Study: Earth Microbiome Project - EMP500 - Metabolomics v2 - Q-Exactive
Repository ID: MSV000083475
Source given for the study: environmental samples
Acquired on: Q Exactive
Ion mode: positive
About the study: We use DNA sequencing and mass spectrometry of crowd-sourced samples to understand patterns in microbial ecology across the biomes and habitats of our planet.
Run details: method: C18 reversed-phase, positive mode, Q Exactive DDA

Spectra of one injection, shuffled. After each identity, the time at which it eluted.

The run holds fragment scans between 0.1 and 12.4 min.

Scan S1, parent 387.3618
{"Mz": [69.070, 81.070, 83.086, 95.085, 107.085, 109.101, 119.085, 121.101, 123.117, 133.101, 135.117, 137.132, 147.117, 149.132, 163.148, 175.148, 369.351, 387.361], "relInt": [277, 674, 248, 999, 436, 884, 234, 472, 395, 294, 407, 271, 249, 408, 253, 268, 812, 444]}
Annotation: Ion C27H47O+, likely [M+H]+ of C27H46O; structure open. Class: Steroids and steroid derivatives. tR 500 s.
Structure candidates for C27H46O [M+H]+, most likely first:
- 30% Cholestan-3-One, CC(C)CCCC(C)C1CCC2C3CCC4CC(=O)CCC4(C)C3CCC12C
- 5% CC(C)CCCC(C)C1CCC2C3CCC4CC(O)CCC45CC35CCC12C
- 65% none of these
Fragment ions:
- m/z 69.070 C5H9+
- m/z 81.070 C6H9+
- m/z 83.086 C6H11+
- m/z 95.085 C7H11+
- m/z 107.085 C8H11+
- m/z 109.101 C8H13+
- m/z 119.085 C9H11+
- m/z 123.117 C9H15+
- m/z 135.117 C10H15+
- m/z 137.132 C10H17+
- m/z 147.117 C11H15+
- m/z 149.132 C11H17+
- m/z 163.148 C12H19+
- m/z 175.148 C13H19+
- m/z 369.351 C27H45+
- m/z 387.361 precursor

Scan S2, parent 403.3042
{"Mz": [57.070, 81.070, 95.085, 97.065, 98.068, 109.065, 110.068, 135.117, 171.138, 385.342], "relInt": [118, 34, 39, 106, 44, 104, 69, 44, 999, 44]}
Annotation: The ion is C22H43O6+. tR 482 s.
Structure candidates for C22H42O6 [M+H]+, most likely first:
- 43% Triethylene glycol bis(2-ethylhexanoate), CCCCC(CC)C(=O)OCCOCCOCCOC(=O)C(CC)CCCC
- 3% CCCCC(CC)C(=O)OC(C)OCCOC(C)OC(=O)C(CC)CCCC
- 3% Span 40, CCCCCCCCCCCCCCCC(=O)OCC(O)C1OCC(O)C1O
- 3% CCCC(CCC)C(=O)OCCOCCOCCOC(=O)C(CCC)CCC (in silico)
- 48% none of these
Fragment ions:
- m/z 57.070 C4H9+
- m/z 97.065 C6H9O+
- m/z 109.065 C7H9O+
- m/z 135.117 C10H15+
- m/z 171.138 C10H19O2+

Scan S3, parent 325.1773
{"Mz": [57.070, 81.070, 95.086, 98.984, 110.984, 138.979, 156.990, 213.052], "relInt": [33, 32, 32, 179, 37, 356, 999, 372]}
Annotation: Ion C14H30O6P+, likely [M+H]+ of C14H29O6P; structure open. Class: Organic phosphonic acids and derivatives. tR 379 s.
Fragment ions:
- m/z 98.984 H4O4P+
- m/z 138.979 C2H4O5P+
- m/z 156.990 C2H6O6P+
- m/z 213.052 C6H14O6P+

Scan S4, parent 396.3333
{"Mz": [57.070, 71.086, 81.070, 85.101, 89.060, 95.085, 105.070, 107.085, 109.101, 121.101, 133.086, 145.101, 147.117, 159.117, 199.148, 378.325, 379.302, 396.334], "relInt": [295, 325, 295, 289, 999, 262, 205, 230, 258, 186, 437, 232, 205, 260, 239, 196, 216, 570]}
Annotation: Ion C20H46NO6+, likely [M+NH4]+ of C20H42O6; structure open. Class: Organooxygen compounds. tR 380 s.
Structure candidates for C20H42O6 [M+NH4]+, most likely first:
- 42% 2-[2-[2-[2-(2-decoxyethoxy)ethoxy]ethoxy]ethoxy]ethanol, CCCCCCCCCCOCCOCCOCCOCCOCCO
- 3% CCCCCCC(C)CCOCCOCCOCCOCCOCCO
- 55% none of these
Fragment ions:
- m/z 57.070 C4H9+
- m/z 71.086 C5H11+
- m/z 81.070 C6H9+
- m/z 85.101 C6H13+
- m/z 89.060 C4H9O2+
- m/z 95.085 C7H11+
- m/z 105.070 C8H9+
- m/z 107.085 C8H11+
- m/z 109.101 C8H13+
- m/z 145.101 C11H13+
- m/z 147.117 C11H15+
- m/z 159.117 C12H15+
- m/z 199.148 C15H19+
- m/z 396.334 precursor

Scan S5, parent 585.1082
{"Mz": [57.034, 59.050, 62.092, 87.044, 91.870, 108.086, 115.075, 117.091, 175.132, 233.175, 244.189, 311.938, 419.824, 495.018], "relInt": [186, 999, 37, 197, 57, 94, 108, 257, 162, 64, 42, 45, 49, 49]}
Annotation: C24H25O17+ fits the precursor and fragments; [M+H]+ of C24H24O17. Structure not assigned. tR 598 s.
Fragment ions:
- m/z 57.034 C3H5O+
- m/z 59.050 C3H7O+
- m/z 87.044 C4H7O2+
- m/z 115.075 C6H11O2+
- m/z 117.091 C6H13O2+

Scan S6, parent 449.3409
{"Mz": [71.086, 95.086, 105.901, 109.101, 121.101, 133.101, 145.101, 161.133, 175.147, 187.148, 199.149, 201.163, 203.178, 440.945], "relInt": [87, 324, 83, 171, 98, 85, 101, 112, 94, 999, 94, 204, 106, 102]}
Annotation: The ion is C31H45O2+. Another ion of the same compound would help confirm this. tR 518 s.
Fragment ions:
- m/z 71.086 C5H11+
- m/z 95.086 C7H11+
- m/z 109.101 C8H13+
- m/z 145.101 C11H13+
- m/z 161.133 C12H17+
- m/z 175.147 C13H19+
- m/z 187.148 C14H19+
- m/z 201.163 C15H21+
- m/z 203.178 C15H23+

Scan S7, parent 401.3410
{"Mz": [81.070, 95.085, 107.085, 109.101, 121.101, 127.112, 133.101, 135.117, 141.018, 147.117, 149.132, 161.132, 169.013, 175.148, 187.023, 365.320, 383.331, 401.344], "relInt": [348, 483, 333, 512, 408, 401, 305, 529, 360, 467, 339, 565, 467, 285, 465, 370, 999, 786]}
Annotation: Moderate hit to 24-oxocholesterol (LMST01010133), CC(C)C(=O)CCC(C)C1CCC2C3CC=C4CC(O)CCC4(C)C3CCC12C; C27H44O2 as [M+H]+. The formula is firmer than the structure. (Lipids and lipid-like molecules / Steroids and steroid derivatives). tR 423 s.
Fragment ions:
- m/z 81.070 C6H9+
- m/z 95.085 C7H11+
- m/z 107.085 C8H11+
- m/z 109.101 C8H13+
- m/z 127.112 C8H15O+
- m/z 135.117 C10H15+
- m/z 147.117 C11H15+
- m/z 149.132 C11H17+
- m/z 161.132 C12H17+
- m/z 175.148 C13H19+
- m/z 365.320 C27H41+
- m/z 383.331 C27H43O+
- m/z 401.344 precursor

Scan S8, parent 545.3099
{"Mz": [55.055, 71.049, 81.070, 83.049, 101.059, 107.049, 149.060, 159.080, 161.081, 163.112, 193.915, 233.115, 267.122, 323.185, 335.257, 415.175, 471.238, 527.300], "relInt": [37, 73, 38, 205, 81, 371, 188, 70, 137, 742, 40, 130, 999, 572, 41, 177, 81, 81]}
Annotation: The ion is C31H45O8+. Class: Benzene and substituted derivatives. tR 479 s.
Fragment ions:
- m/z 71.049 C4H7O+
- m/z 83.049 C5H7O+
- m/z 101.059 C5H9O2+
- m/z 107.049 C7H7O+
- m/z 149.060 C9H9O2+
- m/z 159.080 C11H11O+
- m/z 161.081 C7H13O4+
- m/z 163.112 C11H15O+
- m/z 267.122 C14H19O5+
- m/z 323.185 C18H27O5+
- m/z 415.175 C23H27O7+
- m/z 471.238 C27H35O7+
- m/z 527.300 C31H43O7+

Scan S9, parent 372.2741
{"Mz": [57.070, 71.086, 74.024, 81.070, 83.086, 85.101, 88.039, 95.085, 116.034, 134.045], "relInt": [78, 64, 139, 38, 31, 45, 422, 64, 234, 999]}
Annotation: [M+H]+ of C20H37NO5; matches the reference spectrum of CCCCCCCCCCCCCCCC(=O)NC(CC(=O)O)C(=O)O. Chain isomers are possible. tR 419 s.
Fragment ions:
- m/z 81.070 C6H9+
- m/z 83.086 C6H11+
- m/z 85.101 C6H13+
- m/z 88.039 C3H6NO2+
- m/z 95.085 C7H11+
- m/z 116.034 C4H6NO3+
- m/z 134.045 C4H8NO4+

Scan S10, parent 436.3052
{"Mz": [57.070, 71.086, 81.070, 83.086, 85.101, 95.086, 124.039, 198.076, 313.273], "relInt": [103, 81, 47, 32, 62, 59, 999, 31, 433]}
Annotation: The ion is C25H42NO5+. Class: Glycerolipids. tR 503 s.
Fragment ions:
- m/z 57.070 C4H9+
- m/z 71.086 C5H11+
- m/z 81.070 C6H9+
- m/z 85.101 C6H13+
- m/z 95.086 C7H11+
- m/z 124.039 C6H6NO2+
- m/z 313.273 C19H37O3+

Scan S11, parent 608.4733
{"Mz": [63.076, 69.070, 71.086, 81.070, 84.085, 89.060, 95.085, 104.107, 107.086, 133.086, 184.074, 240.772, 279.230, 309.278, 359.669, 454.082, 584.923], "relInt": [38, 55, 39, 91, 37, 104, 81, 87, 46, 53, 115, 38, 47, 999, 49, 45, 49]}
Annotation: Ion C32H66NO9+, likely [M+NH4]+ of C32H62O9; structure open. Class: Fatty Acyls. tR 504 s.
Structure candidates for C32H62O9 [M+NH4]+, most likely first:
- 18% CCCCCCCCC=CCCCCCCCC(=O)OCCOCCOCCOCCOCCOCCOCCO (in silico)
- 82% none of these
Fragment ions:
- m/z 69.070 C5H9+
- m/z 81.070 C6H9+
- m/z 95.085 C7H11+
- m/z 107.086 C8H11+
- m/z 184.074 C9H12O4+•
- m/z 309.278 C20H37O2+

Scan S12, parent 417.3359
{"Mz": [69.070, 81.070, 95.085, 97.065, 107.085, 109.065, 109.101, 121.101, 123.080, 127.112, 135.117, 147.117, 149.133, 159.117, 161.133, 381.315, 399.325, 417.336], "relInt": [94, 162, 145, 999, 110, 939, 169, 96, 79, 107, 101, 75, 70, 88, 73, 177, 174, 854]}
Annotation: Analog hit: testosterone 4-methylvalerate | CC(C)CCC(=O)OC1CCC2C3CCC4=CC(=O)CCC4(C)C3CCC12C | [M+H]+ | delta +30.0470 | +C2H6. That gives C27H44O3 ([M+H]+). The link is tentative. tR 396 s.
Fragment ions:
- m/z 69.070 C5H9+
- m/z 81.070 C6H9+
- m/z 95.085 C7H11+
- m/z 97.065 C6H9O+
- m/z 107.085 C8H11+
- m/z 109.065 C7H9O+
- m/z 109.101 C8H13+
- m/z 123.080 C8H11O+
- m/z 127.112 C8H15O+
- m/z 135.117 C10H15+
- m/z 147.117 C11H15+
- m/z 149.133 C11H17+
- m/z 159.117 C12H15+
- m/z 161.133 C12H17+
- m/z 417.336 precursor

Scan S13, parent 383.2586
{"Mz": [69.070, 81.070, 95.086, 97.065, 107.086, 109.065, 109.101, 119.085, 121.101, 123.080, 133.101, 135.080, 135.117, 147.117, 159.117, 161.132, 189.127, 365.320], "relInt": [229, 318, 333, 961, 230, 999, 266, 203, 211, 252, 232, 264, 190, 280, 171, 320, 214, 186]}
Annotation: Formula only (level 4): C25H34O3, [M+H]+. tR 375 s.
Fragment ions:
- m/z 69.070 C5H9+
- m/z 81.070 C6H9+
- m/z 95.086 C7H11+
- m/z 97.065 C6H9O+
- m/z 107.086 C8H11+
- m/z 109.065 C7H9O+
- m/z 109.101 C8H13+
- m/z 119.085 C9H11+
- m/z 123.080 C8H11O+
- m/z 135.080 C9H11O+
- m/z 135.117 C10H15+
- m/z 147.117 C11H15+
- m/z 159.117 C12H15+
- m/z 161.132 C12H17+
- m/z 189.127 C13H17O+

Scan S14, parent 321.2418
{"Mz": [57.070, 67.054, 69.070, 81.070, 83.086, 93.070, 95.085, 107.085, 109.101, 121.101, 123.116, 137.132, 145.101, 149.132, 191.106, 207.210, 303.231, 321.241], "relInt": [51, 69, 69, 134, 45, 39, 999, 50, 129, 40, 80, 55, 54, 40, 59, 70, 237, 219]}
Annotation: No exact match. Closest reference: FA 20:2;O ([M+H-H2O]+ 307.2632), shifted by +13.9793 (+O -H2). That gives C20H33O3+. Reads as CH2 oxidized to a carbonyl. The formula is firmer than the structure. tR 467 s.
Fragment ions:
- m/z 57.070 C4H9+
- m/z 67.054 C5H7+
- m/z 69.070 C5H9+
- m/z 81.070 C6H9+
- m/z 83.086 C6H11+
- m/z 93.070 C7H9+
- m/z 95.085 C7H11+
- m/z 107.085 C8H11+
- m/z 109.101 C8H13+
- m/z 123.116 C9H15+
- m/z 137.132 C10H17+
- m/z 145.101 C11H13+
- m/z 149.132 C11H17+
- m/z 191.106 C12H15O2+
- m/z 303.231 C20H31O2+
- m/z 321.241 precursor

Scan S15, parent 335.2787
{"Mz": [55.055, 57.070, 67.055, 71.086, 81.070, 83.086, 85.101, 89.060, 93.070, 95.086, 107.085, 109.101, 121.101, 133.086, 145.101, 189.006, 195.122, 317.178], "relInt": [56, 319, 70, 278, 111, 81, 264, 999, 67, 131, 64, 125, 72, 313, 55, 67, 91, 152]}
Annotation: Ion C18H39O5+, likely [M+H]+ of C18H38O5; structure open. Class: Organooxygen compounds. tR 381 s.
Structure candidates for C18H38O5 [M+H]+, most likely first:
- 41% 2-[2-[2-(2-decoxyethoxy)ethoxy]ethoxy]ethanol, CCCCCCCCCCOCCOCCOCCOCCO
- 59% none of these
Fragment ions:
- m/z 55.055 C4H7+
- m/z 57.070 C4H9+
- m/z 67.055 C5H7+
- m/z 71.086 C5H11+
- m/z 81.070 C6H9+
- m/z 83.086 C6H11+
- m/z 85.101 C6H13+
- m/z 93.070 C7H9+
- m/z 95.086 C7H11+
- m/z 107.085 C8H11+
- m/z 109.101 C8H13+
- m/z 145.101 C11H13+
- m/z 195.122 C8H19O5+

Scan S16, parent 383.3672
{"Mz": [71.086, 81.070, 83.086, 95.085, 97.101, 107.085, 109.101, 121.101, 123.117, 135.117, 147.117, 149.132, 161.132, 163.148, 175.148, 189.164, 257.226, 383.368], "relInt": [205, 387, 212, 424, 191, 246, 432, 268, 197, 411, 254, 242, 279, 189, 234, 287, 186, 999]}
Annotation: The ion is C28H47+. Class: Steroids and steroid derivatives. tR 517 s.
Fragment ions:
- m/z 71.086 C5H11+
- m/z 81.070 C6H9+
- m/z 83.086 C6H11+
- m/z 95.085 C7H11+
- m/z 97.101 C7H13+
- m/z 107.085 C8H11+
- m/z 109.101 C8H13+
- m/z 123.117 C9H15+
- m/z 135.117 C10H15+
- m/z 147.117 C11H15+
- m/z 149.132 C11H17+
- m/z 161.132 C12H17+
- m/z 163.148 C12H19+
- m/z 175.148 C13H19+
- m/z 189.164 C14H21+
- m/z 257.226 C19H29+
- m/z 383.368 precursor

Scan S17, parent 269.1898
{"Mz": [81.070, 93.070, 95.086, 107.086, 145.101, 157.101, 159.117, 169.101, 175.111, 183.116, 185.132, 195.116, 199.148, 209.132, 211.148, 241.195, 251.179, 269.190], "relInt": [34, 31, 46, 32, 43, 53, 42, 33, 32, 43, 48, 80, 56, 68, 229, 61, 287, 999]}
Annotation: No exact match. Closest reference: Dehydroepiandrosterone, CC12CCC3C(CC=C4CC(O)CCC43C)C1CCC2=O ([M+H-H2O]+ 271.2056), shifted by -2.0157 (-H2). Ion formula C19H25O+. The link is tentative. tR 473 s.
Fragment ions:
- m/z 81.070 C6H9+
- m/z 93.070 C7H9+
- m/z 95.086 C7H11+
- m/z 107.086 C8H11+
- m/z 145.101 C11H13+
- m/z 157.101 C12H13+
- m/z 159.117 C12H15+
- m/z 169.101 C13H13+
- m/z 175.111 C12H15O+
- m/z 183.116 C14H15+
- m/z 185.132 C14H17+
- m/z 195.116 C15H15+
- m/z 199.148 C15H19+
- m/z 209.132 C16H17+
- m/z 211.148 C16H19+
- m/z 241.195 C18H25+
- m/z 251.179 C19H23+
- m/z 269.190 precursor

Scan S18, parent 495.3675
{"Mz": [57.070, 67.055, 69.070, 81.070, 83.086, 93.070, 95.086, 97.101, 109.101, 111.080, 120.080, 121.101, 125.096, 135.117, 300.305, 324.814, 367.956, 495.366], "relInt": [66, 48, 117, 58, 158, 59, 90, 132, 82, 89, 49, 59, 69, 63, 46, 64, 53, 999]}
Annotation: Ion C29H51O6+; neutral C29H50O6, RDBE 5; structure open. tR 502 s.
Fragment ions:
- m/z 57.070 C4H9+
- m/z 67.055 C5H7+
- m/z 69.070 C5H9+
- m/z 81.070 C6H9+
- m/z 83.086 C6H11+
- m/z 93.070 C7H9+
- m/z 95.086 C7H11+
- m/z 97.101 C7H13+
- m/z 109.101 C8H13+
- m/z 111.080 C7H11O+
- m/z 125.096 C8H13O+
- m/z 135.117 C10H15+
- m/z 495.366 precursor
